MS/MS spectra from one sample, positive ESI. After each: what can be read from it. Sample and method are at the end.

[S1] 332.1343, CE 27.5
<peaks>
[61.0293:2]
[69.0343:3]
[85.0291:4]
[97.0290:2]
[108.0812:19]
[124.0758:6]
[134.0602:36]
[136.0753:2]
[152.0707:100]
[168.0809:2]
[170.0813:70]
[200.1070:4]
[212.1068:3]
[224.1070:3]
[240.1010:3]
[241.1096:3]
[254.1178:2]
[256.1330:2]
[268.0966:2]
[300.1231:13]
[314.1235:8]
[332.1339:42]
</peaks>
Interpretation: Ion formula C14H22NO8+; adduct and structure open. Estimated probability 1.00.
Assigned peaks: m/z 332.1339 precursor; m/z 314.1235 C14H20NO7+ (H2O lost); m/z 170.0813 C8H12NO3+; m/z 152.0707 C8H10NO2+; m/z 134.0602 C8H8NO+; m/z 124.0758 C7H10NO+; m/z 108.0812 C7H10N+; m/z 85.0291 C4H5O2+

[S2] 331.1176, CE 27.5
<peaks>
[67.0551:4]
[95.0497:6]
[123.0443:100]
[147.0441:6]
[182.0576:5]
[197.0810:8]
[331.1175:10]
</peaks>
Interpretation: C18H19O6+; most likely C18H18O6 as [M+H]+. No structure assigned. Estimated probability 0.85.
Chance of each structure for C18H18O6 [M+H]+: micanspterocarpan, COc1cc2c(c(OC)c1OC)C1COc3cc(O)ccc3C1O2: 0.15; COc1cc2c(c(OC)c1OC)C1Oc3cc(O)ccc3C1CO2 (in silico): 0.04; other: 0.81
Assigned peaks: m/z 331.1175 precursor; m/z 197.0810 C10H13O4+; m/z 147.0441 C9H7O2+; m/z 123.0443 C7H7O2+; m/z 95.0497 C6H7O+

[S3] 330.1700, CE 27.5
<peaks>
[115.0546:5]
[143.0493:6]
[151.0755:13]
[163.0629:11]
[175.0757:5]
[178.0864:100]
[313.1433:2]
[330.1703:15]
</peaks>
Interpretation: Level 3: related to the [M+H]+ ion of Tetrahydropapaverine, COc1ccc(CC2NCCc3cc(OC)c(OC)cc32)cc1OC, with -CH2 (-14.0157 Da). 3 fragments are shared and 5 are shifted. Formula C19H23NO4, [M+H]+. The link is tentative. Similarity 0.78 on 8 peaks.
Assigned peaks: m/z 330.1703 precursor; m/z 313.1433 C19H21O4+ (NH3 lost); m/z 178.0864 C10H12NO2+; m/z 175.0757 C11H11O2+; m/z 163.0629 C9H9NO2+•; m/z 151.0755 C9H11O2+; m/z 143.0493 C10H7O+; m/z 115.0546 C9H7+

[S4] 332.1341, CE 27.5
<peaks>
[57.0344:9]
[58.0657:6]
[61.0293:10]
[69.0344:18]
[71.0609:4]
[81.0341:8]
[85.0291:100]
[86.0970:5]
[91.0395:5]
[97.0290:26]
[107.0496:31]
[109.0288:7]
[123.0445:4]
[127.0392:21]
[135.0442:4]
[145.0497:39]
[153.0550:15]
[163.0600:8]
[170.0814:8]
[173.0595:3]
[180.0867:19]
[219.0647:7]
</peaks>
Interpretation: Ion formula C14H22NO8+; adduct and structure open. Estimated probability 1.00.
Assigned peaks: m/z 219.0647 C12H11O4+; m/z 180.0867 C6H14NO5+; m/z 170.0814 C8H12NO3+; m/z 163.0600 C6H11O5+; m/z 153.0550 C8H9O3+; m/z 145.0497 C6H9O4+; m/z 135.0442 C8H7O2+; m/z 127.0392 C6H7O3+; m/z 109.0288 C6H5O2+; m/z 107.0496 C7H7O+; m/z 97.0290 C5H5O2+; m/z 91.0395 C3H7O3+; m/z 85.0291 C4H5O2+; m/z 81.0341 C5H5O+; m/z 69.0344 C4H5O+; m/z 61.0293 C2H5O2+; m/z 57.0344 C3H5O+

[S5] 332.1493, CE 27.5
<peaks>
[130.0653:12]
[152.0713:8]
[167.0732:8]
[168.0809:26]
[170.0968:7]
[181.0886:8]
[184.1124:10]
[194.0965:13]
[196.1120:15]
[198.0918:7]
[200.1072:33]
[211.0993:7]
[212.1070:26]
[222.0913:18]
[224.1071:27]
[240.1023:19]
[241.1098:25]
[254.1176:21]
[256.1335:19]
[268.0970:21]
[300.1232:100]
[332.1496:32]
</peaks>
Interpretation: C18H22NO5+; most likely C18H21NO5 as [M+H]+. No structure assigned. Estimated probability 0.92.
Assigned peaks: m/z 332.1496 precursor; m/z 300.1232 C17H18NO4+ (CH4O lost); m/z 268.0970 C16H14NO3+ (C2H8O2 lost); m/z 256.1335 C16H18NO2+ (C2H4O3 lost); m/z 254.1176 C16H16NO2+ (C2H6O3 lost); m/z 241.1098 C15H15NO2+•; m/z 240.1023 C15H14NO2+ (C3H8O3 lost); m/z 224.1071 C15H14NO+; m/z 222.0913 C15H12NO+; m/z 212.1070 C14H14NO+; m/z 200.1072 C13H14NO+; m/z 198.0918 C13H12NO+; m/z 196.1120 C14H14N+; m/z 194.0965 C14H12N+; m/z 184.1124 C13H14N+; m/z 170.0968 C12H12N+; m/z 168.0809 C12H10N+; m/z 152.0713 C8H10NO2+; m/z 130.0653 C9H8N+

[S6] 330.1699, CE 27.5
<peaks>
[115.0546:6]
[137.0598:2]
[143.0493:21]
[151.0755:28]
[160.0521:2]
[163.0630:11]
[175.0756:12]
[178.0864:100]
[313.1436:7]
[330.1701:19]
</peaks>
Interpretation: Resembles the [M+H]+ spectrum of Tetrahydropapaverine (COc1ccc(CC2NCCc3cc(OC)c(OC)cc32)cc1OC, m/z 344.1856); the precursor differs by -CH2. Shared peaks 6, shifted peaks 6. So [M+H]+ of C19H23NO4. Probably one CH2 fewer (demethylated form or lower homolog); the site is not known. The scaffold is a hypothesis.
Assigned peaks: m/z 330.1701 precursor; m/z 313.1436 C19H21O4+ (NH3 lost); m/z 178.0864 C10H12NO2+; m/z 175.0756 C11H11O2+; m/z 163.0630 C9H9NO2+•; m/z 151.0755 C9H11O2+; m/z 143.0493 C10H7O+; m/z 137.0598 C8H9O2+; m/z 115.0546 C9H7+

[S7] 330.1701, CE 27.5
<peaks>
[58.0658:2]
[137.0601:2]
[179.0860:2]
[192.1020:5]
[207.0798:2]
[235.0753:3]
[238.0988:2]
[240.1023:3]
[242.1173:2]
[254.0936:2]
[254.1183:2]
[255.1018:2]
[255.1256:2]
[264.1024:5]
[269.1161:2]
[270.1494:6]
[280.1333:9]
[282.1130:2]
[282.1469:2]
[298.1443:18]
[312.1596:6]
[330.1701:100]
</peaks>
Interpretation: C19H24NO4+; most likely C19H23NO4 as [M+H]+. No structure assigned. Estimated probability 0.80.
Assigned peaks: m/z 330.1701 precursor; m/z 312.1596 C19H22NO3+ (H2O lost); m/z 298.1443 C18H20NO3+ (CH4O lost); m/z 282.1130 C17H16NO3+ (C2H8O lost); m/z 280.1333 C18H18NO2+ (CH6O2 lost); m/z 270.1494 C17H20NO2+ (C2H4O2 lost); m/z 264.1024 C17H14NO2+ (C2H10O2 lost); m/z 255.1256 C16H17NO2+•; m/z 255.1018 C16H15O3+ (C3H9NO lost); m/z 254.1183 C16H16NO2+ (C3H8O2 lost); m/z 254.0936 C16H14O3+•; m/z 242.1173 C15H16NO2+ (C4H8O2 lost); m/z 240.1023 C15H14NO2+ (C4H10O2 lost); m/z 238.0988 C16H14O2+•; m/z 235.0753 C16H11O2+ (C3H13NO2 lost); m/z 192.1020 C11H14NO2+; m/z 179.0860 C14H11+; m/z 137.0601 C8H9O2+; m/z 58.0658 C3H8N+

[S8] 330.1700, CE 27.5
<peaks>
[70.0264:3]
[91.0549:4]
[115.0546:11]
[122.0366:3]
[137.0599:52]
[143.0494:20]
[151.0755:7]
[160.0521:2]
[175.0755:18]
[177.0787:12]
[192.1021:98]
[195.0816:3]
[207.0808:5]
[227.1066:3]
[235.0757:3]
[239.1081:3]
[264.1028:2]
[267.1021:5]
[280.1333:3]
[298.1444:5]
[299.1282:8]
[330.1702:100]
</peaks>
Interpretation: Neutral formula C19H23NO4 ([M+H]+); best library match Reticuline, SMILES COc1ccc(CC2c3cc(O)c(OC)cc3CCN2C)cc1O. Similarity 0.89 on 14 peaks.
Assigned peaks: m/z 330.1702 precursor; m/z 299.1282 C18H19O4+ (CH5N lost); m/z 267.1021 C17H15O3+ (C2H9NO lost); m/z 235.0757 C16H11O2+ (C3H13NO2 lost); m/z 227.1066 C15H15O2+; m/z 195.0816 C14H11O+; m/z 192.1021 C11H14NO2+ (piece *C1c2cc(O)c(OC)cc2CCN1C); m/z 177.0787 C10H11NO2+•; m/z 175.0755 C11H11O2+; m/z 151.0755 C9H11O2+; m/z 143.0494 C10H7O+; m/z 137.0599 C8H9O2+ (piece *Cc1ccc(OC)c(O)c1); m/z 115.0546 C9H7+; m/z 91.0549 C7H7+ benzyl/tropylium

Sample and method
Study organism: Erythrina variegata
Instrument: Q Exactive
Title: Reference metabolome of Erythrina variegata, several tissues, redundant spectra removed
